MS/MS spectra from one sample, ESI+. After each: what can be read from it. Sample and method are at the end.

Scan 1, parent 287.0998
s, > 30 % | 287.100 [precursor], 113.060 [C6H9O2+]
m, 5–30 % | 140.032 [C4H7NNaO3+], 98.021 [C2H5NNaO2+], 69.034 [C4H5O+]
w, ≤ 5 % | 86.096 [C5H12N+], 251.073, 269.085, 212.068, 222.076, 196.059, 116.070, 95.049, 230.078
Assignment: Ion C13H16N2NaO4+, likely [M+Na]+ of C13H16N2O4; structure open. Estimated probability 0.97. Retention 151 s.
Chance of each structure for C13H16N2O4 [M+Na]+: 2-[[(2S)-2-acetamido-3-phenylpropanoyl]amino]acetic acid, CC(=O)NC(Cc1ccccc1)C(=O)NCC(=O)O (0.13); other (0.87)

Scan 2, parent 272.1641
s, > 30 % | 272.164 [precursor]
m, 5–30 % | 100.076 [C5H10NO+], 116.107 [C6H14NO+], 123.117 [C9H15+], 209.080, 197.081, 254.154 [C17H20NO+ (loss of H2O)], 255.086
w, ≤ 5 % | 146.117 [C7H16NO2+], 81.070 [C6H9+], 237.069, 82.065 [C5H8N+], 114.091 [C6H12NO+], 154.086 [C8H12NO2+]
Assignment: Ion C17H22NO2+, likely [M+H]+ of C17H21NO2; structure open. Estimated probability 0.91. Retention 159 s.
Chance of each structure for C17H21NO2 [M+H]+: Napropamide, CCN(CC)C(=O)C(C)Oc1cccc2ccccc12 (0.21); other (0.79)

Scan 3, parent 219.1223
s, > 30 % | 155.106 [C9H15O2+ (loss of CH2O2 + H2O)], 191.070, 151.075 [C9H11O2+ (loss of CH8O3)], 95.085 [C7H11+], 123.080 [C8H11O+ (loss of C2H8O4)], 141.091 [C8H13O2+ (loss of C2H6O3)]
m, 5–30 % | 187.096 [C9H15O4+ (loss of CH4O)], 183.101 [C10H15O3+ (loss of 2 H2O)], 165.091 [C10H13O2+ (loss of 3 H2O)], 113.059 [C6H9O2+], 201.112 [C10H17O4+ (loss of H2O)], 169.085 [C9H13O3+ (loss of CH6O2)], 85.028 [C4H5O2+], 145.086 [C7H13O3+ (loss of C3H6O2)]
Assignment: Ion C10H19O5+, likely [M+H]+ of C10H18O5; structure open. Estimated probability 1.00. Retention 189 s.

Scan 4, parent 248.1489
s, > 30 % | 213.112 [C11H17O4+ (loss of H2O + NH3)], 114.055, 195.101 [C11H15O3+ (loss of 2 H2O + NH3)]
m, 5–30 % | 167.106 [C10H15O2+ (loss of CH7NO3)], 177.091 [C11H13O2+ (loss of H9NO3)], 115.058, 149.096 [C10H13O+ (loss of CH9NO4)], 107.085 [C8H11+], 95.085 [C7H11+], 139.075 [C8H11O2+], 109.101 [C8H13+], 101.023 [C4H5O3+], 131.085 [C10H11+], 157.086 [C8H13O3+ (loss of C3H9NO2)]
Assignment: Ion formula C11H22NO5+; adduct and structure open. Estimated probability 1.00. Retention 202 s.

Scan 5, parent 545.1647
s, > 30 % | 307.096 [C19H15O4+], 335.090 [C20H15O5+], 353.101 [C20H17O6+], 321.075 [C19H13O5+], 293.080 [C18H13O4+], 277.085 [C18H13O3+], 309.110, 303.064 [C19H11O4+], 371.111 [C20H19O7+]
m, 5–30 % | 495.128 [C26H23O10+ (loss of CH6O2)], 136.062, 527.153 [C27H27O11+ (loss of H2O)], 275.070 [C18H11O3+], 292.073 [C18H12O4+•]
Assignment: Ion C27H29O12+, likely [M+H]+ of C27H28O12; structure open. Estimated probability 0.97. Retention 205 s.

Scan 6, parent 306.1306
s, > 30 % | 306.131 [precursor]
m, 5–30 % | 262.141 [C13H21NNaO3+ (loss of CO2)], 113.059 [C6H9O2+], 114.063, 206.092, 245.114 [C13H18NaO3+ (loss of CH3NO2)], 288.122
w, ≤ 5 % | 165.091 [C10H13O2+], 123.117 [C9H15+], 81.070 [C6H9+], 95.085 [C7H11+], 289.145, 116.070 [C5H10NO2+], 67.054 [C5H7+]
Assignment: Ion C14H21NNaO5+, likely [M+Na]+ of C14H21NO5; structure open. Estimated probability 0.94. Retention 207 s.

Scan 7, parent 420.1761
s, > 30 % | 275.102 [C14H15N2O4+], 374.170 [C19H24N3O5+ (loss of CH2O2)], 233.092 [C12H13N2O3+], 188.070 [C11H10NO2+]
m, 5–30 % | 72.081 [C4H10N+], 261.087 [C13H13N2O4+], 403.208, 375.214, 205.097 [C11H13N2O2+], 276.106, 303.098 [C15H15N2O5+], 332.160 [C17H22N3O4+ (loss of C3H4O3)], 375.171, 247.107 [C13H15N2O3+]
Assignment: Ion C20H26N3O7+, likely [M+H]+ of C20H25N3O7; structure open. Likely class: Carboxylic acids and derivatives. Estimated probability 0.97. Retention 209 s.

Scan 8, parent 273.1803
s, > 30 % | 114.091 [C6H12NO+], 86.096 [C5H12N+], 128.107 [C7H14NO+], 72.081 [C4H10N+], 132.102 [C6H14NO2+], 142.086 [C7H12NO2+]
m, 5–30 % | 118.086 [C5H12NO2+], 156.102 [C8H14NO2+], 227.117
w, ≤ 5 % | 133.100, 129.110, 115.094, 95.085, 87.100
Assignment: Ion C13H25N2O4+, likely [M+H]+ of C13H24N2O4; structure open. Estimated probability 0.99. Retention 218 s.
Chance of each structure for C13H24N2O4 [M+H]+: CC(=O)NC(CC(C)C)C(=O)NC(C(=O)O)C(C)C (0.05); CCC(C)C(NC(C)=O)C(=O)NC(C(=O)O)C(C)C (in silico) (0.05); CC(=O)NC(C(=O)NC(CC(C)C)C(=O)O)C(C)C (0.04); other (0.86)

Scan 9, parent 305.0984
s, > 30 % | 113.059 [C6H9O2+], 219.065 [C12H11O4+ (loss of C2H7NaO2)], 243.098 [C13H16NaO3+ (loss of CH2O3)], 305.098 [precursor]
m, 5–30 % | 261.075, 274.998, 213.054 [C13H9O3+ (loss of CH9NaO3)], 263.055, 191.070 [C11H11O3+], 165.066, 269.044, 243.065, 259.119, 136.039
Assignment: Ion C14H18NaO6+, likely [M+Na]+ of C14H18O6; structure open. Estimated probability 0.94. Retention 219 s.

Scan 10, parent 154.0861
s, > 30 % | 126.091 [C7H12NO+ (loss of CO)], 84.081 [C5H10N+ (loss of C3H2O2)]
m, 5–30 % | 113.963, 137.023, 154.086 [precursor], 131.974, 127.039
w, ≤ 5 % | 127.095, 95.085 [C7H11+ (loss of CHNO2)], 109.101, 109.028, 72.937, 67.054, 79.054
Assignment: Ion formula C8H12NO2+; adduct and structure open. Estimated probability 0.99. Retention 228 s.
Chance of each structure for C8H13NO3 [M+H-H2O]+: 1-Acetamidocyclopentanecarboxylic acid, CC(=O)NC1(C(=O)O)CCCC1 (0.32); other (0.68)

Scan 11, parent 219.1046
s, > 30 % | 219.103 [precursor], 155.089 [C9H15S+ (loss of CH2O2 + H2O)], 85.010 [C4H5S+], 201.094 [C10H17O2S+ (loss of H2O)], 131.016 [C5H7O2S+ (loss of C5H12O)]
m, 5–30 % | 121.101 [C9H13+ (loss of CH6O3S)], 135.080 [C9H11O+ (loss of CH8O2S)], 93.070 [C7H9+], 173.132, 159.116, 99.026 [C5H7S+], 87.026 [C4H7S+], 95.085 [C7H11+], 201.126
Assignment: Ion formula C10H19O3S+; adduct and structure open. Estimated probability 0.96. Retention 232 s.

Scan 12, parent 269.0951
s, > 30 % | 251.084 [C12H15N2O2S+ (loss of H2O)], 223.089 [C11H15N2OS+ (loss of CH2O2)], 169.043 [C7H9N2OS+]
m, 5–30 % | 82.065 [C5H8N+], 208.096 [C11H14NO3+ (loss of CH3NS)], 209.117 [C12H17O3+ (loss of N2S)], 251.128, 138.055 [C7H8NO2+], 95.085 [C7H11+], 162.091 [C10H12NO+], 180.101 [C10H14NO2+ (loss of C2H3NOS)], 222.112 [C12H16NO3+ (loss of HNS)], 69.070 [C5H9+], 252.087
Assignment: Ion C12H17N2O3S+, likely [M+H]+ of C12H16N2O3S; structure open. Estimated probability 0.80. Retention 235 s.

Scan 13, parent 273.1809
s, > 30 % | 86.096 [C5H12N+], 132.102 [C6H14NO2+]
m, 5–30 % | 114.091 [C6H12NO+], 228.101
w, ≤ 5 % | 255.175, 69.070 [C5H9+], 145.101, 95.085, 131.085, 133.100, 171.116, 87.100, 232.097, 157.101
Assignment: Ion C13H25N2O4+, likely [M+H]+ of C13H24N2O4; structure open. Estimated probability 0.95. Retention 240 s.

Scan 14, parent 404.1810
s, > 30 % | 259.107 [C14H15N2O3+], 358.175 [C19H24N3O4+ (loss of CH2O2)], 217.097 [C12H13N2O2+], 172.075 [C11H10NO+]
m, 5–30 % | 245.092 [C13H13N2O3+], 72.081 [C4H10N+], 189.102 [C11H13N2O+], 287.102 [C15H15N2O4+], 226.122 [C15H16NO+], 359.178, 316.165 [C17H22N3O3+ (loss of C3H4O3)], 263.161, 260.110, 95.085 [C7H11+]
Assignment: Ion C20H26N3O6+, likely [M+H]+ of C20H25N3O6; structure open. Estimated probability 0.82. Retention 241 s.

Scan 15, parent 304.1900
s, > 30 % | 113.059 [C6H9O2+], 206.117 [C12H16NO2+ (loss of C6H10O)], 242.069, 304.190 [precursor]
m, 5–30 % | 286.179 [C18H24NO2+ (loss of H2O)], 179.106 [C11H15O2+], 86.060 [C4H8NO+], 175.148 [C13H19+], 258.185 [C17H24NO+ (loss of CH2O2)], 190.086 [C11H12NO2+], 178.122 [C11H16NO+], 112.076 [C6H10NO+], 219.137 [C14H19O2+ (loss of C4H7NO)], 260.200 [C17H26NO+ (loss of CO2)]
Assignment: Ion formula C18H26NO3+; adduct and structure open. Estimated probability 0.99. Retention 243 s.

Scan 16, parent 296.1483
s, > 30 % | 261.112 [C15H17O4+ (loss of H2O + NH3)], 279.122 [C15H19O5+ (loss of NH3)], 201.091 [C13H13O2+ (loss of C2H9NO3)], 229.085 [C14H13O3+ (loss of CH9NO2)], 187.075 [C12H11O2+], 233.116 [C14H17O3+ (loss of CH5NO2)]
m, 5–30 % | 277.143, 249.124, 243.101 [C15H15O3+ (loss of 2 H2O + NH3)], 183.065 [C9H11O4+], 217.086 [C13H13O3+ (loss of C2H9NO2)], 167.070 [C9H11O3+], 219.101 [C13H15O3+ (loss of C2H7NO2)], 139.075 [C8H11O2+]
Assignment: Ion formula C15H22NO5+; adduct and structure open. Estimated probability 1.00. Retention 247 s.

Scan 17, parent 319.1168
s, > 30 % | 181.049 [C9H9O4+], 165.054 [C9H9O3+], 319.118 [precursor], 251.091 [C13H15O5+ (loss of C4H4O)], 69.033 [C4H5O+]
m, 5–30 % | 179.106, 161.096, 287.091 [C16H15O5+ (loss of CH4O)]
w, ≤ 5 % | 283.133, 99.044 [C5H7O2+], 182.052, 301.142, 301.085, 255.138
Assignment: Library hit: Dechlorogriseofulvin; C17H18O6; [M+H]+; COC1=CC(=O)CC(C)C12Oc1cc(OC)cc(OC)c1C2=O. Belongs to Organoheterocyclic compounds / Benzofurans. Retention 273 s.

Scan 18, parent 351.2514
s, > 30 % | 259.205 [C18H27O+ (loss of C3H8O3)], 241.195 [C18H25+], 109.101 [C8H13+], 95.085 [C7H11+], 217.195, 119.085 [C9H11+]
m, 5–30 % | 121.101 [C9H13+], 133.101 [C10H13+], 175.148 [C13H19+], 149.096, 147.116 [C11H15+], 131.085 [C10H11+], 81.070 [C6H9+], 171.116 [C13H15+]
Assignment: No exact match. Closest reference: MG 18:3 ([M+H]+ 353.2686), shifted by -2.0157 (-H2). So [M+H]+ of C21H34O4. The scaffold is a hypothesis. Retention 277 s.

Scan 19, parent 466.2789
s, > 30 % | 413.231 [C25H33O5+ (loss of 2 H2O + NH3)], 431.242 [C25H35O6+ (loss of H2O + NH3)], 395.220 [C25H31O4+ (loss of H9NO3)], 95.085 [C7H11+], 107.085 [C8H11+], 109.101 [C8H13+], 119.085 [C9H11+], 121.101 [C9H13+], 93.070 [C7H9+]
m, 5–30 % | 85.065 [C5H9O+], 449.252 [C25H37O7+ (loss of NH3)], 135.080 [C9H11O+], 81.070 [C6H9+], 133.101 [C10H13+]
Assignment: Ion formula C25H40NO7+; adduct and structure open. Estimated probability 0.97. Retention 281 s.

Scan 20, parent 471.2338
s, > 30 % | 471.233 [precursor]
m, 5–30 % | 427.245 [C24H36NaO5+ (loss of CO2)], 220.106, 191.068 [C9H12NaO3+]
w, ≤ 5 % | 192.075, 125.021 [C4H6NaO3+], 219.099 [C11H16NaO3+], 357.167 [C19H26NaO5+], 252.096, 428.248, 453.265, 388.185 [C20H29NaO6+•], 81.070 [C6H9+], 221.091
Assignment: Ion C25H36NaO7+, likely [M+Na]+ of C25H36O7; structure open. Estimated probability 0.99. Retention 281 s.

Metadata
Source: Alternaria
Acquired on: Q Exactive
Run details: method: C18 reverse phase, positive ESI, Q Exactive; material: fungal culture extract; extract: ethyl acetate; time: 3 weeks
Study: Chemical and Genetic Fungal Diversity
